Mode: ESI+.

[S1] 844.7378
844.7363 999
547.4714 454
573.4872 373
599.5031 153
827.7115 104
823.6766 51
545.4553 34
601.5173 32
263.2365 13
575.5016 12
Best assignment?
[M+NH4]+ of TG 50:4, C53H94O6 (rule-based lipid annotation). tR 597 s.
Annotated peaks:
m/z 545.4553 C35H61O4+
m/z 547.4714 C35H63O4+
m/z 573.4872 C37H65O4+
m/z 599.5031 C39H67O4+
m/z 601.5173 C39H69O4+
m/z 827.7115 C53H95O6+
m/z 844.7363 C53H98NO6+ (precursor)

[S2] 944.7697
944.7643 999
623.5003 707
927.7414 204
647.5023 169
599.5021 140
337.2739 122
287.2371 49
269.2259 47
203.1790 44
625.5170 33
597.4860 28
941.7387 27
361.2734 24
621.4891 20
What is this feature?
triacylglycerol; TG 58:10; C61H98O6; [M+NH4]+. tR 598 s.
Annotated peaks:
m/z 203.1790 C15H23+
m/z 269.2259 C20H29+
m/z 287.2371 C20H31O+
m/z 337.2739 C21H37O3+
m/z 599.5021 C39H67O4+
m/z 623.5003 C41H67O4+
m/z 625.5170 C41H69O4+
m/z 647.5023 C43H67O4+
m/z 927.7414 C61H99O6+
m/z 944.7643 C61H102NO6+ (precursor)

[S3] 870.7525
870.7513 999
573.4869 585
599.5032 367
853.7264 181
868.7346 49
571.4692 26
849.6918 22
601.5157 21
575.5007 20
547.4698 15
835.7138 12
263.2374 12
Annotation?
Lipid: TG 52:5 (C55H96O6, [M+NH4]+). Sum composition; the individual chains are not resolved. tR 600 s.
Annotated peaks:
m/z 571.4692 C37H63O4+
m/z 573.4869 C37H65O4+
m/z 599.5032 C39H67O4+
m/z 853.7264 C55H97O6+
m/z 870.7513 C55H100NO6+ (precursor)

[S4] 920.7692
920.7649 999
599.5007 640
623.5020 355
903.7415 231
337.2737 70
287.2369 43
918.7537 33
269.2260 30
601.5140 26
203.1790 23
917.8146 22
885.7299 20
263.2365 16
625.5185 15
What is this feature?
[M+NH4]+ of TG 56:8, C59H98O6 (rule-based lipid annotation). tR 601 s.
Annotated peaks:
m/z 269.2260 C20H29+
m/z 287.2369 C20H31O+
m/z 337.2737 C21H37O3+
m/z 599.5007 C39H67O4+
m/z 601.5140 C39H69O4+
m/z 623.5020 C41H67O4+
m/z 903.7415 C59H99O6+
m/z 920.7649 C59H102NO6+ (precursor)

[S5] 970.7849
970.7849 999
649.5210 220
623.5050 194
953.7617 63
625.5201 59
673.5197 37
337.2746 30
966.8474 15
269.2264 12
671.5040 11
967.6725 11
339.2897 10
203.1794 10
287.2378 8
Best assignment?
Level 3: TG 60:11 | C63H100O6 | [M+NH4]+. tR 607 s.
Annotated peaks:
m/z 203.1794 C15H23+
m/z 269.2264 C20H29+
m/z 337.2746 C21H37O3+
m/z 339.2897 C21H39O3+
m/z 623.5050 C41H67O4+
m/z 625.5201 C41H69O4+
m/z 649.5210 C43H69O4+
m/z 671.5040 C45H67O4+
m/z 673.5197 C45H69O4+
m/z 953.7617 C63H101O6+
m/z 970.7849 C63H104NO6+ (precursor)

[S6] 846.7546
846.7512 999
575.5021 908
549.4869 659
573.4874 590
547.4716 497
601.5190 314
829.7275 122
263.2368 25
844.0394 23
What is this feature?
Lipid: TG 50:3 (C53H96O6, [M+NH4]+). tR 611 s.
Annotated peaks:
m/z 547.4716 C35H63O4+
m/z 549.4869 C35H65O4+
m/z 573.4874 C37H65O4+
m/z 575.5021 C37H67O4+
m/z 601.5190 C39H69O4+
m/z 829.7275 C53H97O6+
m/z 846.7512 C53H100NO6+ (precursor)

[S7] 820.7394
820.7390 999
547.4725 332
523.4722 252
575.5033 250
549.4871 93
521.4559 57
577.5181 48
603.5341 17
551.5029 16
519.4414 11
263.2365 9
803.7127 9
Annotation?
triacylglycerol; TG 48:2; C51H94O6; [M+NH4]+. tR 613 s.
Annotated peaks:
m/z 521.4559 C33H61O4+
m/z 523.4722 C33H63O4+
m/z 547.4725 C35H63O4+
m/z 549.4871 C35H65O4+
m/z 551.5029 C35H67O4+
m/z 575.5033 C37H67O4+
m/z 577.5181 C37H69O4+
m/z 603.5341 C39H71O4+
m/z 820.7390 C51H98NO6+ (precursor)

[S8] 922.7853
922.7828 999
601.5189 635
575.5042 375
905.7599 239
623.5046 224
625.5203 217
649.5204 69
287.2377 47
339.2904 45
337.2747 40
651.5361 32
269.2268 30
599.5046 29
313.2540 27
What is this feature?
Lipid: TG 56:7 (C59H100O6, [M+NH4]+). tR 616 s.
Annotated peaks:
m/z 269.2268 C20H29+
m/z 287.2377 C20H31O+
m/z 313.2540 C22H33O+
m/z 337.2747 C21H37O3+
m/z 339.2904 C21H39O3+
m/z 575.5042 C37H67O4+
m/z 599.5046 C39H67O4+
m/z 601.5189 C39H69O4+
m/z 623.5046 C41H67O4+
m/z 625.5203 C41H69O4+
m/z 649.5204 C43H69O4+
m/z 651.5361 C43H71O4+
m/z 905.7599 C59H101O6+
m/z 922.7828 C59H104NO6+ (precursor)

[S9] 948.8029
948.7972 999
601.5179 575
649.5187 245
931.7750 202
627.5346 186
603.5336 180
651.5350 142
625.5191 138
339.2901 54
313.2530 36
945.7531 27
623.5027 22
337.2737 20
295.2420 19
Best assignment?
Level 3: TG 58:8 | C61H102O6 | [M+NH4]+. tR 621 s.
Annotated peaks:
m/z 313.2530 C22H33O+
m/z 339.2901 C21H39O3+
m/z 601.5179 C39H69O4+
m/z 603.5336 C39H71O4+
m/z 625.5191 C41H69O4+
m/z 627.5346 C41H71O4+
m/z 649.5187 C43H69O4+
m/z 651.5350 C43H71O4+
m/z 931.7750 C61H103O6+
m/z 948.7972 C61H106NO6+ (precursor)

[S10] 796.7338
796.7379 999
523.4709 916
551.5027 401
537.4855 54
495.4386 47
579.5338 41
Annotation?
Lipid: TG 46:0 (C49H94O6, [M+NH4]+). Only the total of carbons and double bonds is known. tR 623 s.
Annotated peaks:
m/z 495.4386 C31H59O4+
m/z 523.4709 C33H63O4+
m/z 537.4855 C34H65O4+
m/z 551.5027 C35H67O4+
m/z 579.5338 C37H71O4+
m/z 796.7379 C49H98NO6+ (precursor)

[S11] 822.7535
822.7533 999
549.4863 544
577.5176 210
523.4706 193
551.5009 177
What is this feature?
[M+NH4]+ of TG 48:1, C51H96O6 (rule-based lipid annotation). tR 625 s.
Annotated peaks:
m/z 523.4706 C33H63O4+
m/z 549.4863 C35H65O4+
m/z 551.5009 C35H67O4+
m/z 577.5176 C37H69O4+
m/z 822.7533 C51H100NO6+ (precursor)

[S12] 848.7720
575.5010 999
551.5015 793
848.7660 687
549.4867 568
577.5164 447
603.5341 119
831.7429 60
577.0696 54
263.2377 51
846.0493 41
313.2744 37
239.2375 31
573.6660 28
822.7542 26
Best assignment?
Level 3: TG 50:2 | C53H98O6 | [M+NH4]+. tR 625 s.
Annotated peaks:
m/z 263.2377 C18H31O+
m/z 549.4867 C35H65O4+
m/z 551.5015 C35H67O4+
m/z 575.5010 C37H67O4+
m/z 577.5164 C37H69O4+
m/z 603.5341 C39H71O4+
m/z 831.7429 C53H99O6+
m/z 848.7660 C53H102NO6+ (precursor)

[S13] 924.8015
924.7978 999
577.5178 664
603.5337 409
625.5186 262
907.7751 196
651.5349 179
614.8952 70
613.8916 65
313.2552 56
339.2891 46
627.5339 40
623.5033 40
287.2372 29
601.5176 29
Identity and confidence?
Level 3: TG 56:6 | C59H102O6 | [M+NH4]+. tR 628 s.
Annotated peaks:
m/z 287.2372 C20H31O+
m/z 313.2552 C22H33O+
m/z 339.2891 C21H39O3+
m/z 577.5178 C37H69O4+
m/z 601.5176 C39H69O4+
m/z 603.5337 C39H71O4+
m/z 623.5033 C41H67O4+
m/z 625.5186 C41H69O4+
m/z 627.5339 C41H71O4+
m/z 651.5349 C43H71O4+
m/z 907.7751 C59H103O6+
m/z 924.7978 C59H106NO6+ (precursor)

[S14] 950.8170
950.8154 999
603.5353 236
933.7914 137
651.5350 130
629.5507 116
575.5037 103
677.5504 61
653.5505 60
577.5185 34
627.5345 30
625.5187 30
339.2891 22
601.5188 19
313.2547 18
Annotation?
triacylglycerol; TG 58:7; C61H104O6; [M+NH4]+. Sum composition; the individual chains are not resolved. tR 629 s.
Annotated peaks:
m/z 313.2547 C22H33O+
m/z 339.2891 C21H39O3+
m/z 575.5037 C37H67O4+
m/z 577.5185 C37H69O4+
m/z 601.5188 C39H69O4+
m/z 603.5353 C39H71O4+
m/z 625.5187 C41H69O4+
m/z 627.5345 C41H71O4+
m/z 629.5507 C41H73O4+
m/z 651.5350 C43H71O4+
m/z 653.5505 C43H73O4+
m/z 677.5504 C45H73O4+
m/z 933.7914 C61H105O6+
m/z 950.8154 C61H108NO6+ (precursor)

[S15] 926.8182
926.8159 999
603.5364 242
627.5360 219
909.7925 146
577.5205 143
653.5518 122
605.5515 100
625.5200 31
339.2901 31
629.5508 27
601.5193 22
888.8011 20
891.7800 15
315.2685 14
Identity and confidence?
[M+NH4]+ of TG 56:5, C59H104O6 (rule-based lipid annotation). tR 637 s.
Annotated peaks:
m/z 315.2685 C22H35O+
m/z 339.2901 C21H39O3+
m/z 577.5205 C37H69O4+
m/z 601.5193 C39H69O4+
m/z 603.5364 C39H71O4+
m/z 605.5515 C39H73O4+
m/z 625.5200 C41H69O4+
m/z 627.5360 C41H71O4+
m/z 629.5508 C41H73O4+
m/z 653.5518 C43H73O4+
m/z 888.8011 C56H106NO6+
m/z 891.7800 C59H103O5+
m/z 909.7925 C59H105O6+
m/z 926.8159 C59H108NO6+ (precursor)

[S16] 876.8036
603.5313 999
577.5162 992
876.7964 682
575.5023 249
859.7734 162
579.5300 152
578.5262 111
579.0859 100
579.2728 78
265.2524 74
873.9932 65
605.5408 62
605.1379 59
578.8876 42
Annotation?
[M+NH4]+ of TG 52:2, C55H102O6 (rule-based lipid annotation). tR 639 s.
Annotated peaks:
m/z 265.2524 C18H33O+
m/z 575.5023 C37H67O4+
m/z 577.5162 C37H69O4+
m/z 579.5300 C37H71O4+
m/z 603.5313 C39H71O4+
m/z 859.7734 C55H103O6+
m/z 876.7964 C55H106NO6+ (precursor)

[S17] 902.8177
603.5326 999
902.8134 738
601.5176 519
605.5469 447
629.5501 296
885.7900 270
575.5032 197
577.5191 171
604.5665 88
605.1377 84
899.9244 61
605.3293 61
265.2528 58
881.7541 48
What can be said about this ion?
[M+NH4]+ of TG 54:3, C57H104O6 (rule-based lipid annotation). tR 641 s.
Annotated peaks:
m/z 265.2528 C18H33O+
m/z 575.5032 C37H67O4+
m/z 577.5191 C37H69O4+
m/z 601.5176 C39H69O4+
m/z 603.5326 C39H71O4+
m/z 604.5665 C39H74NO3+
m/z 605.5469 C39H73O4+
m/z 629.5501 C41H73O4+
m/z 885.7900 C57H105O6+
m/z 902.8134 C57H108NO6+ (precursor)

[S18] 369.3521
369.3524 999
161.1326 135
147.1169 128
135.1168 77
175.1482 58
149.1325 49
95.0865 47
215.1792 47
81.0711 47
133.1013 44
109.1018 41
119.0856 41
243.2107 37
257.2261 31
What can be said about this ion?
The ion is C27H45+. Class: Steroids and steroid derivatives. tR 646 s.
Annotated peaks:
m/z 81.0711 C6H9+
m/z 95.0865 C7H11+
m/z 109.1018 C8H13+
m/z 119.0856 C9H11+
m/z 133.1013 C10H13+
m/z 135.1168 C10H15+
m/z 147.1169 C11H15+
m/z 149.1325 C11H17+
m/z 161.1326 C12H17+
m/z 175.1482 C13H19+
m/z 215.1792 C16H23+
m/z 243.2107 C18H27+
m/z 257.2261 C19H29+
m/z 369.3524 C27H45+ (precursor)

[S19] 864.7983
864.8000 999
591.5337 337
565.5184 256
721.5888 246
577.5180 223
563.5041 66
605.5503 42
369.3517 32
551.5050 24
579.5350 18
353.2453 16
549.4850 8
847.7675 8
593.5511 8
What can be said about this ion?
[M+NH4]+ of TG 51:1, C54H102O6 (rule-based lipid annotation). tR 647 s.
Annotated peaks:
m/z 353.2453 C24H33O2+
m/z 369.3517 C27H45+
m/z 551.5050 C35H67O4+
m/z 563.5041 C36H67O4+
m/z 565.5184 C36H69O4+
m/z 577.5180 C37H69O4+
m/z 579.5350 C37H71O4+
m/z 591.5337 C38H71O4+
m/z 605.5503 C39H73O4+
m/z 864.8000 C54H106NO6+ (precursor)

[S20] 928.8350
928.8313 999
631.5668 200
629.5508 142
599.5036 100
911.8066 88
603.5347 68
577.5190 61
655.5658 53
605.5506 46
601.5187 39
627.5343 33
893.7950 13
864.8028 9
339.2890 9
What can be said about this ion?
Level 3: TG 56:4 | C59H106O6 | [M+NH4]+. tR 647 s.
Annotated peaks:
m/z 339.2890 C21H39O3+
m/z 577.5190 C37H69O4+
m/z 599.5036 C39H67O4+
m/z 601.5187 C39H69O4+
m/z 603.5347 C39H71O4+
m/z 605.5506 C39H73O4+
m/z 627.5343 C41H71O4+
m/z 629.5508 C41H73O4+
m/z 631.5668 C41H75O4+
m/z 655.5658 C43H75O4+
m/z 864.8028 C54H106NO6+
m/z 893.7950 C59H105O5+
m/z 911.8066 C59H107O6+
m/z 928.8313 C59H110NO6+ (precursor)

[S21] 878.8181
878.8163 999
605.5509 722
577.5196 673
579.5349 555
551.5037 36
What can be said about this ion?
[M+NH4]+ of TG 52:1, C55H104O6 (rule-based lipid annotation). tR 652 s.
Annotated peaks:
m/z 551.5037 C35H67O4+
m/z 577.5196 C37H69O4+
m/z 579.5349 C37H71O4+
m/z 605.5509 C39H73O4+
m/z 878.8163 C55H108NO6+ (precursor)

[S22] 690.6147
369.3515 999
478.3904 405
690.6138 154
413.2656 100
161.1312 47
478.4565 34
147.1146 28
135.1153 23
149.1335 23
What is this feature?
CE 20:4, C47H76O2, [M+NH4]+; cholesteryl ester by its class-specific fragments. tR 659 s.
Annotated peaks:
m/z 161.1312 C12H17+
m/z 369.3515 C27H45+
m/z 690.6138 C47H80NO2+ (precursor)

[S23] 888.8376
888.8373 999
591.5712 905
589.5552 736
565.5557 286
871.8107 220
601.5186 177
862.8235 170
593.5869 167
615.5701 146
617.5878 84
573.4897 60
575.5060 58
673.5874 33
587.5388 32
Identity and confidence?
Tentative composition C57H110NO5+. tR 667 s.
Annotated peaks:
m/z 565.5557 C37H73O3+
m/z 575.5060 C37H67O4+
m/z 589.5552 C39H73O3+
m/z 591.5712 C39H75O3+
m/z 593.5869 C39H77O3+
m/z 615.5701 C41H75O3+
m/z 617.5878 C41H77O3+
m/z 862.8235 C55H108NO5+
m/z 871.8107 C57H107O5+
m/z 888.8373 C57H110NO5+ (precursor)

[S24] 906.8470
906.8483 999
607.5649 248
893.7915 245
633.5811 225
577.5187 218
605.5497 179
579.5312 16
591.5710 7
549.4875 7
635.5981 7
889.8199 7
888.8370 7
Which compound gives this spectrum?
Lipid: TG 54:1 (C57H108O6, [M+NH4]+). tR 668 s.
Annotated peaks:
m/z 577.5187 C37H69O4+
m/z 579.5312 C37H71O4+
m/z 605.5497 C39H73O4+
m/z 607.5649 C39H75O4+
m/z 633.5811 C41H77O4+
m/z 906.8483 C57H112NO6+ (precursor)

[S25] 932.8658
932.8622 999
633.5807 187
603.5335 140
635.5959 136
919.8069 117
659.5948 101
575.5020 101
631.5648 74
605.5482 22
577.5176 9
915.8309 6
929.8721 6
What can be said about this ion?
Lipid: TG 56:2 (C59H110O6, [M+NH4]+). Sum composition; the individual chains are not resolved. tR 669 s.
Annotated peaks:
m/z 575.5020 C37H67O4+
m/z 577.5176 C37H69O4+
m/z 603.5335 C39H71O4+
m/z 605.5482 C39H73O4+
m/z 631.5648 C41H75O4+
m/z 633.5807 C41H77O4+
m/z 635.5959 C41H79O4+
m/z 659.5948 C43H79O4+
m/z 932.8622 C59H114NO6+ (precursor)

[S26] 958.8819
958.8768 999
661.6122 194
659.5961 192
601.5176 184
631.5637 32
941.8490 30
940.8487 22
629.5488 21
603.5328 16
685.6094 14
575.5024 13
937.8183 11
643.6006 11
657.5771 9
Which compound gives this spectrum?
[M+NH4]+ of TG 58:3, C61H112O6 (rule-based lipid annotation). tR 670 s.
Annotated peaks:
m/z 575.5024 C37H67O4+
m/z 601.5176 C39H69O4+
m/z 603.5328 C39H71O4+
m/z 629.5488 C41H73O4+
m/z 631.5637 C41H75O4+
m/z 643.6006 C43H79O3+
m/z 657.5771 C43H77O4+
m/z 659.5961 C43H79O4+
m/z 661.6122 C43H81O4+
m/z 685.6094 C45H81O4+
m/z 941.8490 C61H113O6+
m/z 958.8768 C61H116NO6+ (precursor)

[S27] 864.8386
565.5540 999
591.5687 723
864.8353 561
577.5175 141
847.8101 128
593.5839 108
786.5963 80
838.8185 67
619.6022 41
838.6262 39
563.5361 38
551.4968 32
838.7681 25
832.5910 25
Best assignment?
Tentative composition C55H110NO5+. tR 677 s.
Annotated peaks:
m/z 565.5540 C37H73O3+
m/z 591.5687 C39H75O3+
m/z 593.5839 C39H77O3+
m/z 619.6022 C41H79O3+
m/z 838.8185 C53H108NO5+
m/z 847.8101 C55H107O5+
m/z 864.8353 C55H110NO5+ (precursor)

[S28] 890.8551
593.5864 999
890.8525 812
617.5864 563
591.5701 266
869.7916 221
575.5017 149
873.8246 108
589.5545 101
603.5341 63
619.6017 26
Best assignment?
Tentative composition C57H112NO5+. tR 677 s.
Annotated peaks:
m/z 589.5545 C39H73O3+
m/z 591.5701 C39H75O3+
m/z 593.5864 C39H77O3+
m/z 617.5864 C41H77O3+
m/z 873.8246 C57H109O5+
m/z 890.8525 C57H112NO5+ (precursor)

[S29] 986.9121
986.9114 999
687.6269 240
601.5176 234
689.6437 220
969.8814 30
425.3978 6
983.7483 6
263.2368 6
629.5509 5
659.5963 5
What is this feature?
Lipid: TG 60:3 (C63H116O6, [M+NH4]+). tR 688 s.
Annotated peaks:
m/z 601.5176 C39H69O4+
m/z 687.6269 C45H83O4+
m/z 689.6437 C45H85O4+
m/z 969.8814 C63H117O6+
m/z 986.9114 C63H120NO6+ (precursor)

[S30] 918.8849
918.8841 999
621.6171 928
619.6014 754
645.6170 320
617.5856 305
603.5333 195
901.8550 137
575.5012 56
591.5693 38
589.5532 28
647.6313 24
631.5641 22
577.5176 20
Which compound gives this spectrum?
Tentative composition C59H116NO5+. tR 695 s.
Annotated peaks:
m/z 591.5693 C39H75O3+
m/z 617.5856 C41H77O3+
m/z 619.6014 C41H79O3+
m/z 621.6171 C41H81O3+
m/z 645.6170 C43H81O3+
m/z 901.8550 C59H113O5+
m/z 918.8841 C59H116NO5+ (precursor)

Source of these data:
Species: Mus musculus
Study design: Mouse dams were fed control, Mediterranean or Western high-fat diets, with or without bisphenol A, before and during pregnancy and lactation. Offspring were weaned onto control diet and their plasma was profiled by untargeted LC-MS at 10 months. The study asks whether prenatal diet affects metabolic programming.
Run details: treatment: maternal control diet plus BPA; material: plasma; time: 10 months
Dataset: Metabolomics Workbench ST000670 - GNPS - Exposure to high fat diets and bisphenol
